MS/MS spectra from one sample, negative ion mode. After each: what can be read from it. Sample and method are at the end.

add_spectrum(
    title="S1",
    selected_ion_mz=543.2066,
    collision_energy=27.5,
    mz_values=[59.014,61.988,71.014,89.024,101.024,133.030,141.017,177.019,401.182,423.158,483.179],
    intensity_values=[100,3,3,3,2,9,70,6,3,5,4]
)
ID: Unknown.

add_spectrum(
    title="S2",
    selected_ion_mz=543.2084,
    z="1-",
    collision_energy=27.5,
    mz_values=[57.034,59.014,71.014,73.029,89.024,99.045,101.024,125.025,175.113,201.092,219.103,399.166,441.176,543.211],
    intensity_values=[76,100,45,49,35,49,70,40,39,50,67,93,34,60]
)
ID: Composition C25H35O13-; not identified further.
Assigned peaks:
- 543.211: C25H35O13- (precursor)
- 441.176: C21H29O10-
- 399.166: C19H27O9-
- 219.103: C13H15O3-
- 201.092: C13H13O2-
- 175.113: C12H15O-
- 125.025: C6H5O3-
- 101.024: C4H5O3-
- 99.045: C5H7O2-
- 89.024: C3H5O3-
- 73.029: C3H5O2-
- 71.014: C3H3O2-
- 59.014: C2H3O2-
- 57.034: C3H5O-

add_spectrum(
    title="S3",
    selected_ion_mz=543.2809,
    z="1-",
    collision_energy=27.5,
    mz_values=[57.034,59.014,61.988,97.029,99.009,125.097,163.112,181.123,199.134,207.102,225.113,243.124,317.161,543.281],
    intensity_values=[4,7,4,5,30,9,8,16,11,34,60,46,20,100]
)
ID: Composition C27H43O11-; not identified further.
Assigned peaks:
- 543.281: C27H43O11- (precursor)
- 317.161: C15H25O7-
- 243.124: C12H19O5-
- 225.113: C12H17O4-
- 207.102: C12H15O3-
- 199.134: C11H19O3-
- 181.123: C11H17O2-
- 163.112: C11H15O-
- 125.097: C8H13O-
- 99.009: C4H3O3-
- 97.029: C5H5O2-
- 59.014: C2H3O2-
- 57.034: C3H5O-

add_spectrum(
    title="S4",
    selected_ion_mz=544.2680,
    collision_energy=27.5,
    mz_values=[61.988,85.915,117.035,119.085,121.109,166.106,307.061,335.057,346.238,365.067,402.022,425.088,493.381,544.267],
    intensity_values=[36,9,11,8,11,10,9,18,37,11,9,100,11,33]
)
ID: Unassigned.

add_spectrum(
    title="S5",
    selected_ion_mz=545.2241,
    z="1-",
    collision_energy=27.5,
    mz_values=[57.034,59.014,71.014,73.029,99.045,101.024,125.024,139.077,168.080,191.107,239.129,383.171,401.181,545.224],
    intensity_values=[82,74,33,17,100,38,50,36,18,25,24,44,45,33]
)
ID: Likely formula C25H38O13 ([M-H]-, ion C25H37O13-).
Assigned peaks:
- 545.224: C25H37O13- (precursor)
- 401.181: C19H29O9-
- 383.171: C19H27O8-
- 239.129: C13H19O4-
- 191.107: C12H15O2-
- 168.080: C9H12O3-•
- 139.077: C8H11O2-
- 125.024: C6H5O3-
- 101.024: C4H5O3-
- 99.045: C5H7O2-
- 73.029: C3H5O2-
- 71.014: C3H3O2-
- 59.014: C2H3O2-
- 57.034: C3H5O-

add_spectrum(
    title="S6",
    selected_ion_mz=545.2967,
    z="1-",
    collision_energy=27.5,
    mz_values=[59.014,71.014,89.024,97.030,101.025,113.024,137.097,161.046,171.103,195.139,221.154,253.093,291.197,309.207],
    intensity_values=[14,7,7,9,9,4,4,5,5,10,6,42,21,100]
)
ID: Composition C27H45O11-; not identified further.
Assigned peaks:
- 309.207: C18H29O4-
- 291.197: C18H27O3-
- 253.093: C9H17O8-
- 221.154: C14H21O2-
- 195.139: C12H19O2-
- 171.103: C9H15O3-
- 161.046: C6H9O5-
- 137.097: C9H13O-
- 113.024: C5H5O3-
- 101.025: C4H5O3-
- 97.030: C5H5O2-
- 89.024: C3H5O3-
- 71.014: C3H3O2-
- 59.014: C2H3O2-

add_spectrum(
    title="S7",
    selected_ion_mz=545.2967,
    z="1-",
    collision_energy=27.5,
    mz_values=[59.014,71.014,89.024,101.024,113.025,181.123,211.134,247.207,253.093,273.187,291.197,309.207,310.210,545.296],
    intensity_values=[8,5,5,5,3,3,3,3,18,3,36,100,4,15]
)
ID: Composition C27H45O11-; not identified further.
Assigned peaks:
- 545.296: C27H45O11- (precursor)
- 309.207: C18H29O4-
- 291.197: C18H27O3-
- 253.093: C9H17O8-
- 101.024: C4H5O3-
- 89.024: C3H5O3-
- 71.014: C3H3O2-
- 59.014: C2H3O2-

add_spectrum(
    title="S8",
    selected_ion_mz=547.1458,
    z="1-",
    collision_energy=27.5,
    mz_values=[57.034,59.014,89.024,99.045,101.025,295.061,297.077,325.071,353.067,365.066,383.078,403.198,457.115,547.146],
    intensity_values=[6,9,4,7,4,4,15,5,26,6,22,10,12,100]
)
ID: Composition C26H27O13-; not identified further. Likely class: Flavonoids.
Assigned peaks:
- 547.146: C26H27O13- (precursor)
- 457.115: C23H21O10-
- 383.078: C20H15O8-
- 365.066: C20H13O7-
- 353.067: C19H13O7-
- 297.077: C17H13O5-
- 295.061: C17H11O5-
- 101.025: C4H5O3-
- 99.045: C5H7O2-
- 89.024: C3H5O3-
- 59.014: C2H3O2-
- 57.034: C3H5O-

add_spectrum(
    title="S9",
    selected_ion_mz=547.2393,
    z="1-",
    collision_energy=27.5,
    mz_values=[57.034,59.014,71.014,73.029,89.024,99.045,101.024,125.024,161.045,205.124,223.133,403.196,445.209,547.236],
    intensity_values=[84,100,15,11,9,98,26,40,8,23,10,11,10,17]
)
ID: Likely formula C25H40O13 ([M-H]-, ion C25H39O13-). Likely class: Saccharolipids.
Assigned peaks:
- 547.236: C25H39O13- (precursor)
- 445.209: C21H33O10-
- 205.124: C13H17O2-
- 161.045: C6H9O5-
- 125.024: C6H5O3-
- 101.024: C4H5O3-
- 99.045: C5H7O2-
- 89.024: C3H5O3-
- 73.029: C3H5O2-
- 71.014: C3H3O2-
- 59.014: C2H3O2-
- 57.034: C3H5O-

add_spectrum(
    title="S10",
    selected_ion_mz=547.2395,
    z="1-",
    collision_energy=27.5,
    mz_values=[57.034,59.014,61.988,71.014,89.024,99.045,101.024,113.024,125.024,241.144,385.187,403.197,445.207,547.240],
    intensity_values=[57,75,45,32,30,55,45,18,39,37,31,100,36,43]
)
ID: Composition C25H39O13-; not identified further.
Assigned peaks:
- 547.240: C25H39O13- (precursor)
- 445.207: C21H33O10-
- 403.197: C19H31O9-
- 385.187: C19H29O8-
- 241.144: C13H21O4-
- 125.024: C6H5O3-
- 113.024: C5H5O3-
- 101.024: C4H5O3-
- 99.045: C5H7O2-
- 89.024: C3H5O3-
- 71.014: C3H3O2-
- 59.014: C2H3O2-
- 57.034: C3H5O-

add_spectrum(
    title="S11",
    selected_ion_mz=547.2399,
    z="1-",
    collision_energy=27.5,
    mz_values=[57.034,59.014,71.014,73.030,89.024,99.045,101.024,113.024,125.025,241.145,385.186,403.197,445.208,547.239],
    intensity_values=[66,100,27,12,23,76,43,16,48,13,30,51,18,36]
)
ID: Likely formula C25H40O13 ([M-H]-, ion C25H39O13-). Likely class: Saccharolipids.
Assigned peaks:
- 547.239: C25H39O13- (precursor)
- 445.208: C21H33O10-
- 403.197: C19H31O9-
- 385.186: C19H29O8-
- 241.145: C13H21O4-
- 125.025: C6H5O3-
- 113.024: C5H5O3-
- 101.024: C4H5O3-
- 99.045: C5H7O2-
- 89.024: C3H5O3-
- 73.030: C3H5O2-
- 71.014: C3H3O2-
- 59.014: C2H3O2-
- 57.034: C3H5O-

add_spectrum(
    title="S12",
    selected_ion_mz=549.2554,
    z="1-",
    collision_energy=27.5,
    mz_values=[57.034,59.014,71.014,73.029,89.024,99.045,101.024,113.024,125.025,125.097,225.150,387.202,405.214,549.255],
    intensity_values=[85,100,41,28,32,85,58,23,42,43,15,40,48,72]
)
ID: Composition C25H41O13-; not identified further.
Assigned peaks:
- 549.255: C25H41O13- (precursor)
- 405.214: C19H33O9-
- 387.202: C19H31O8-
- 225.150: C13H21O3-
- 125.097: C8H13O-
- 125.025: C6H5O3-
- 113.024: C5H5O3-
- 101.024: C4H5O3-
- 99.045: C5H7O2-
- 89.024: C3H5O3-
- 73.029: C3H5O2-
- 71.014: C3H3O2-
- 59.014: C2H3O2-
- 57.034: C3H5O-

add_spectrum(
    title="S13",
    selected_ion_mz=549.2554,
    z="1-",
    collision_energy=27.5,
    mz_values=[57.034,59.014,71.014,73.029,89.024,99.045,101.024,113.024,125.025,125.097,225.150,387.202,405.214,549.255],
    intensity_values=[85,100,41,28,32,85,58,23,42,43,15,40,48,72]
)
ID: Composition C25H41O13-; not identified further.
Assigned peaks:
- 549.255: C25H41O13- (precursor)
- 405.214: C19H33O9-
- 387.202: C19H31O8-
- 225.150: C13H21O3-
- 125.097: C8H13O-
- 125.025: C6H5O3-
- 113.024: C5H5O3-
- 101.024: C4H5O3-
- 99.045: C5H7O2-
- 89.024: C3H5O3-
- 73.029: C3H5O2-
- 71.014: C3H3O2-
- 59.014: C2H3O2-
- 57.034: C3H5O-

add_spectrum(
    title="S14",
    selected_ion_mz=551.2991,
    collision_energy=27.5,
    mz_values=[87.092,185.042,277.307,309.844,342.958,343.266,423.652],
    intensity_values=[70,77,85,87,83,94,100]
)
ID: Unassigned.

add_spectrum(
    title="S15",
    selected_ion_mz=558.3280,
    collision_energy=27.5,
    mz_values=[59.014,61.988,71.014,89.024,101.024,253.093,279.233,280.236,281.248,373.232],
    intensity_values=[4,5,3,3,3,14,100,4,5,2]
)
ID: Not annotated.

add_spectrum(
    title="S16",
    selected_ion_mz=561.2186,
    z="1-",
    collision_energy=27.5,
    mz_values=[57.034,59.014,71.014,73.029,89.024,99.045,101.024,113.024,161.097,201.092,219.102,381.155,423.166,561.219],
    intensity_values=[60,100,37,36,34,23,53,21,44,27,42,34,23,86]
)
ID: Composition C25H37O14-; not identified further.
Assigned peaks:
- 561.219: C25H37O14- (precursor)
- 423.166: C21H27O9-
- 381.155: C19H25O8-
- 219.102: C13H15O3-
- 201.092: C13H13O2-
- 161.097: C11H13O-
- 113.024: C5H5O3-
- 101.024: C4H5O3-
- 99.045: C5H7O2-
- 89.024: C3H5O3-
- 73.029: C3H5O2-
- 71.014: C3H3O2-
- 59.014: C2H3O2-
- 57.034: C3H5O-

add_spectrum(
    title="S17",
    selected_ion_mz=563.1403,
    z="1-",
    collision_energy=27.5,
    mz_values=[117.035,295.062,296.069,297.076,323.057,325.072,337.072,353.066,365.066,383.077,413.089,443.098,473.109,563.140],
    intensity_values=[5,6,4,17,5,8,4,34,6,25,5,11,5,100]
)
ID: [M-H]- of C26H28O14: O=c1cc(-c2ccc(O)cc2)oc2c(C3OC(CO)C(O)C(O)C3O)c(O)c(C3OC(CO)C(O)C3O)c(O)c12, or an isomer much like it.
Chance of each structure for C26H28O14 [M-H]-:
- Schaftoside, O=c1cc(-c2ccc(O)cc2)oc2c(C3OCC(O)C(O)C3O)c(O)c(C3OC(CO)C(O)C(O)C3O)c(O)c12: 0.14
- Isoschaftoside, O=c1cc(-c2ccc(O)cc2)oc2c(C3OC(CO)C(O)C(O)C3O)c(O)c(C3OCC(O)C(O)C3O)c(O)c12: 0.11
- Apigenin 6-C-glucoside 8-C-arabinoside, O=c1cc(-c2ccc(O)cc2)oc2c(C3OC(CO)C(O)C3O)c(O)c(C3OC(CO)C(O)C(O)C3O)c(O)c12: 0.05
- O=c1cc(-c2ccc(O)cc2)oc2c(C3OC(CO)C(O)C(O)C3O)c(O)c(C3OC(CO)C(O)C3O)c(O)c12: 0.03
- none of these: 0.67
Assigned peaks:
- 563.140: C26H27O14- (precursor)
- 473.109: C23H21O11-
- 443.098: C22H19O10-
- 413.089: C21H17O9-
- 383.077: C20H15O8-
- 365.066: C20H13O7-
- 353.066: C19H13O7-
- 337.072: C19H13O6-
- 325.072: C18H13O6-
- 323.057: C18H11O6-
- 297.076: C17H13O5-
- 296.069: C17H12O5-•
- 295.062: C17H11O5-
- 117.035: C8H5O-

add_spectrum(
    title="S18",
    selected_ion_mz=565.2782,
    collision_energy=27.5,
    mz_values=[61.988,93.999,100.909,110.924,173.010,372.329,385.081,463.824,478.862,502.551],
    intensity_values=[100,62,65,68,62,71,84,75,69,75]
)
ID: No annotation.

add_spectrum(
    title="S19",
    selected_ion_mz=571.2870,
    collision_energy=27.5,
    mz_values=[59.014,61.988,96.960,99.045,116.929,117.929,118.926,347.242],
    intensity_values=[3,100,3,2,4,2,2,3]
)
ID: Unknown.

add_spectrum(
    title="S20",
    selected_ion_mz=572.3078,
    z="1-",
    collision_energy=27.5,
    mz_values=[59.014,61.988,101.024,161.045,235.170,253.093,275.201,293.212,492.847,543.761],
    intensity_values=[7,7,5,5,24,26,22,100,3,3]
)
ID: C28H46NO11- fits the precursor and fragments; [M-H]- of C28H47NO11. Structure not assigned.
Assigned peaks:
- 293.212: C18H29O3-
- 275.201: C18H27O2-
- 253.093: C9H17O8-
- 235.170: C15H23O2-
- 161.045: C6H9O5-
- 101.024: C4H5O3-
- 59.014: C2H3O2-

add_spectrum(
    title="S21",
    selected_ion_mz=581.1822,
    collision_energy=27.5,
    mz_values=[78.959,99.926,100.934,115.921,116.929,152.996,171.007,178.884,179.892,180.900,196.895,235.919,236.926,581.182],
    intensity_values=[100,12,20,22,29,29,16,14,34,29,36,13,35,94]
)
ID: Not annotated.

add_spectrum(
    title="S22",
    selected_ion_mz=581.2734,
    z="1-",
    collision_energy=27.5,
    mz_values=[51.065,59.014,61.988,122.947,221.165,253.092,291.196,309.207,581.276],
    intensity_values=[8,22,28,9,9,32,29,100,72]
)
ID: Composition C27H46ClO11-; not identified further.
Assigned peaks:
- 581.276: C27H46ClO11- (precursor)
- 309.207: C18H29O4-
- 253.092: C9H17O8-
- 59.014: C2H3O2-

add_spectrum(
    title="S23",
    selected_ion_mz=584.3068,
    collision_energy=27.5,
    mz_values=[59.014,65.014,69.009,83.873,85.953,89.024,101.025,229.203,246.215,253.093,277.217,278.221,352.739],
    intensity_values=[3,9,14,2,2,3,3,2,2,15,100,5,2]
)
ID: Unknown.

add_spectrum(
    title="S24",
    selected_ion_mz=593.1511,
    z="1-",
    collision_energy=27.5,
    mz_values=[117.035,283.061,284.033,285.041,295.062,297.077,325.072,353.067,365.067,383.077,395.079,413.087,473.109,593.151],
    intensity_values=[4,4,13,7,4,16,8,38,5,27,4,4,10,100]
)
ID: [M-H]-, C27H30O15, O=c1cc(-c2ccc(O)cc2)oc2c(C3OC(CO)C(O)C(O)C3O)c(O)c(C3OC(CO)C(O)C(O)C3O)c(O)c12, Vicenin 2 [level 2]. Compound class: Phenylpropanoids and polyketides / Flavonoids.
Assigned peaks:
- 593.151: C27H29O15- (precursor)
- 473.109: C23H21O11-
- 413.087: C21H17O9-
- 395.079: C21H15O8-
- 383.077: C20H15O8-
- 365.067: C20H13O7-
- 353.067: C19H13O7-
- 325.072: C18H13O6-
- 297.077: C17H13O5-
- 295.062: C17H11O5-
- 285.041: C15H9O6-
- 284.033: C15H8O6-•
- 283.061: C16H11O5-
- 117.035: C8H5O-

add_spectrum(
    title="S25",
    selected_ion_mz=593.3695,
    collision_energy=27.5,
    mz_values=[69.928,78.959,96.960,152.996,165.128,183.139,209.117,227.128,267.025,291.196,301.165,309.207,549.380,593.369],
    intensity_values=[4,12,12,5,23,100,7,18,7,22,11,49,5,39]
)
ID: Not annotated.

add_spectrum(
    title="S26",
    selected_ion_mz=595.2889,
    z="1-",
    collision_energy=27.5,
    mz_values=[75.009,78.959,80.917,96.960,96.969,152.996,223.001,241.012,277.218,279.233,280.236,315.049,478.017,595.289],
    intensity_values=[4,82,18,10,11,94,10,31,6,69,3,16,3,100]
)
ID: LPI 18:2, C27H49O12P, [M-H]-; lysophosphatidylinositol by its class-specific fragments. Double-bond position and branching are not determined.
Assigned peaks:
- 595.289: C27H48O12P- (precursor)
- 315.049: C9H16O10P-
- 279.233: C18H31O2-
- 277.218: C18H29O2-
- 241.012: C6H10O8P-
- 223.001: C6H8O7P-
- 152.996: C3H6O5P-
- 96.969: H2O4P-
- 78.959: O3P-
- 75.009: C2H3O3-

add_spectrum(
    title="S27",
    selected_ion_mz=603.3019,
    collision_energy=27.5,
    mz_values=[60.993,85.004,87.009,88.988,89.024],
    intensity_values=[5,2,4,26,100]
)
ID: No confident match or formula.

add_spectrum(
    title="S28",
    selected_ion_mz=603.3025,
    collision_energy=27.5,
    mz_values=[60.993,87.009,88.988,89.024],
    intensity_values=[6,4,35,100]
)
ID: No confident match or formula.

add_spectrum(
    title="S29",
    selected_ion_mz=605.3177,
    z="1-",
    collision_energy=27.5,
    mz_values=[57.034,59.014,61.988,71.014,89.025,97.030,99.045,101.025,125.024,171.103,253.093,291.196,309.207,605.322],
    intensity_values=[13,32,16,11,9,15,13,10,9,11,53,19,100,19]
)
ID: Composition C29H49O13-; not identified further.
Assigned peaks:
- 605.322: C29H49O13- (precursor)
- 309.207: C18H29O4-
- 291.196: C18H27O3-
- 253.093: C9H17O8-
- 171.103: C9H15O3-
- 125.024: C6H5O3-
- 101.025: C4H5O3-
- 99.045: C5H7O2-
- 97.030: C5H5O2-
- 89.025: C3H5O3-
- 71.014: C3H3O2-
- 59.014: C2H3O2-
- 57.034: C3H5O-

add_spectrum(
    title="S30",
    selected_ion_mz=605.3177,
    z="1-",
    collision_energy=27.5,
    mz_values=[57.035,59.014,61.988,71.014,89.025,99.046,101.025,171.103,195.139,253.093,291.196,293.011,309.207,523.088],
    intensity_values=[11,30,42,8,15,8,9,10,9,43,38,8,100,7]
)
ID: Composition C29H49O13-; not identified further.
Assigned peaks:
- 309.207: C18H29O4-
- 291.196: C18H27O3-
- 253.093: C9H17O8-
- 195.139: C12H19O2-
- 171.103: C9H15O3-
- 101.025: C4H5O3-
- 99.046: C5H7O2-
- 89.025: C3H5O3-
- 71.014: C3H3O2-
- 59.014: C2H3O2-
- 57.035: C3H5O-

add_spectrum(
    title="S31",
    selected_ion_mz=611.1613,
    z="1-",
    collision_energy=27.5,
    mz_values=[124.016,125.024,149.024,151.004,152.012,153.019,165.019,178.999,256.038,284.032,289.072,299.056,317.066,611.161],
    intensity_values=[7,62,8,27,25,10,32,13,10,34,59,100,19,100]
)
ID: Likely formula C27H32O16 ([M-H]-, ion C27H31O16-). Likely class: Flavonoids.
Assigned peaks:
- 611.161: C27H31O16- (precursor)
- 317.066: C16H13O7-
- 299.056: C16H11O6-
- 289.072: C15H13O6-
- 284.032: C15H8O6-•
- 256.038: C14H8O5-•
- 165.019: C8H5O4-
- 153.019: C7H5O4-
- 152.012: C7H4O4-•
- 149.024: C8H5O3-
- 125.024: C6H5O3-

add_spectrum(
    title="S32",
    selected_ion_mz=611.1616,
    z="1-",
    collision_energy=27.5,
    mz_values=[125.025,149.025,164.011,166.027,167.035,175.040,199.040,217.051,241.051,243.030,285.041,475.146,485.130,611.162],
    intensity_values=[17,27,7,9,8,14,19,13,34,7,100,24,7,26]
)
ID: Likely formula C27H32O16 ([M-H]-, ion C27H31O16-).
Assigned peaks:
- 611.162: C27H31O16- (precursor)
- 485.130: C21H25O13-
- 475.146: C20H27O13-
- 285.041: C15H9O6-
- 243.030: C13H7O5-
- 241.051: C14H9O4-
- 217.051: C12H9O4-
- 199.040: C12H7O3-
- 175.040: C10H7O3-
- 167.035: C8H7O4-
- 149.025: C8H5O3-
- 125.025: C6H5O3-

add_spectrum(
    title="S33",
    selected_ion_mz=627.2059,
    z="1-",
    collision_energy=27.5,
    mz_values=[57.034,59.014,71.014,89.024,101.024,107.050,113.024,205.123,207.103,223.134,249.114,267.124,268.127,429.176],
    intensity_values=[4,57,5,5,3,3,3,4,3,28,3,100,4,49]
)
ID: Likely formula C26H40O15 ([M+Cl]-, ion C26H40ClO15-).
Assigned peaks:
- 429.176: C20H29O10-
- 267.124: C14H19O5-
- 223.134: C13H19O3-
- 205.123: C13H17O2-
- 89.024: C3H5O3-
- 71.014: C3H3O2-
- 59.014: C2H3O2-

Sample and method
Study organism: Pinellia ternata
MS platform: Q Exactive
Project: Reference metabolome of Pinellia ternata, several tissues, redundant spectra removed
